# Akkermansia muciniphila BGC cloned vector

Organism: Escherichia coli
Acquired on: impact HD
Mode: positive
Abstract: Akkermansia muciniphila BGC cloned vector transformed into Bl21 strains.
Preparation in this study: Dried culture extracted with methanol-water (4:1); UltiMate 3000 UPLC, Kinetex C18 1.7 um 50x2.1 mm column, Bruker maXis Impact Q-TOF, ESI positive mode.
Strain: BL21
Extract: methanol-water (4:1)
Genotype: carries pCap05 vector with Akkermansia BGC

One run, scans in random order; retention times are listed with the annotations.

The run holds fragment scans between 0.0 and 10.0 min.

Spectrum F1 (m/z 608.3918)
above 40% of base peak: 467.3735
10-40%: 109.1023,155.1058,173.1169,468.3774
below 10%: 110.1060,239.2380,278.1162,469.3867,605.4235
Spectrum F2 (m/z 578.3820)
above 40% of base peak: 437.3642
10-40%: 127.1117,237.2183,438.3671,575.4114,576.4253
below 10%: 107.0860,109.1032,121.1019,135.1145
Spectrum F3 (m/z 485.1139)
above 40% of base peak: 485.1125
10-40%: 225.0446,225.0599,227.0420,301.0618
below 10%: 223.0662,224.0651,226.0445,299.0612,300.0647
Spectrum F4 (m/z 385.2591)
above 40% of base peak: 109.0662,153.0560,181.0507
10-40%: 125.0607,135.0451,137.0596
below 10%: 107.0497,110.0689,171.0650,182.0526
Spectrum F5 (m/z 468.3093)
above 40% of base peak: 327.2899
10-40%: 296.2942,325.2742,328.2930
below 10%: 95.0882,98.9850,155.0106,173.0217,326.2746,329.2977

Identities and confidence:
F1 (608.3918): Composition C30H59NO9P+; not identified further. Likely class: Glycerophospholipids. Retention 5.71 min.
Fragment ions: 109.1023 C8H13+; 239.2380 C16H31O+; 278.1162 C11H21NO5P+; 467.3735 C28H51O5+ (loss of C2H8NO4P)
F2 (578.3820): PE 24:1, C29H56NO8P, [M+H]+; phosphatidylethanolamine by its class-specific fragments. Retention 5.96 min.
Fragment ions: 107.0860 C8H11+; 121.1019 C9H13+; 127.1117 C8H15O+; 437.3642 C27H49O4+ (loss of C2H8NO4P)
F3 (485.1139): Composition C23H21F3N2NaO3S+; not identified further. Another ion of the same compound would help confirm this. Retention 5.89 min.
Fragment ions: 225.0599 C11H13O3S+; 226.0445 C12H7F2NNa+; 485.1125 C23H21F3N2NaO3S+ (precursor)
F4 (385.2591): Ion C21H37O6+, likely [M+H]+ of C21H36O6; structure open. Retention 6.01 min.
Ranked candidates for C21H36O6 [M+H]+: 0.22 tributyl cyclohexane-1,2,3-tricarboxylate, CCCCOC(=O)C1CCCC(C(=O)OCCCC)C1C(=O)OCCCC; 0.15 tributyl cyclohexane-1,2,4-tricarboxylate, CCCCOC(=O)C1CCC(C(=O)OCCCC)C(C(=O)OCCCC)C1; 0.09 tris(2-methylpropyl) cyclohexane-1,2,3-tricarboxylate, CC(C)COC(=O)C1CCCC(C(=O)OCC(C)C)C1C(=O)OCC(C)C; 0.06 tributyl cyclohexane-1,3,5-tricarboxylate, CCCCOC(=O)C1CC(C(=O)OCCCC)CC(C(=O)OCCCC)C1; 0.06 tris(2-methylpropyl) cyclohexane-1,2,4-tricarboxylate, CC(C)COC(=O)C1CCC(C(=O)OCC(C)C)C(C(=O)OCC(C)C)C1; 0.42 none of these
Fragment ions: 107.0497 C7H7O+; 109.0662 C7H9O+; 125.0607 C7H9O2+; 135.0451 C8H7O2+; 153.0560 C8H9O3+; 181.0507 C9H9O4+
F5 (468.3093): Level 3: LPE 17:0 | C22H46NO7P | [M+H]+. Retention 5.25 min.
Fragment ions: 98.9850 H4O4P+; 155.0106 C3H8O5P+; 173.0217 C3H10O6P+; 325.2742 C20H37O3+ (loss of C2H10NO4P); 327.2899 C20H39O3+ (loss of C2H8NO4P)
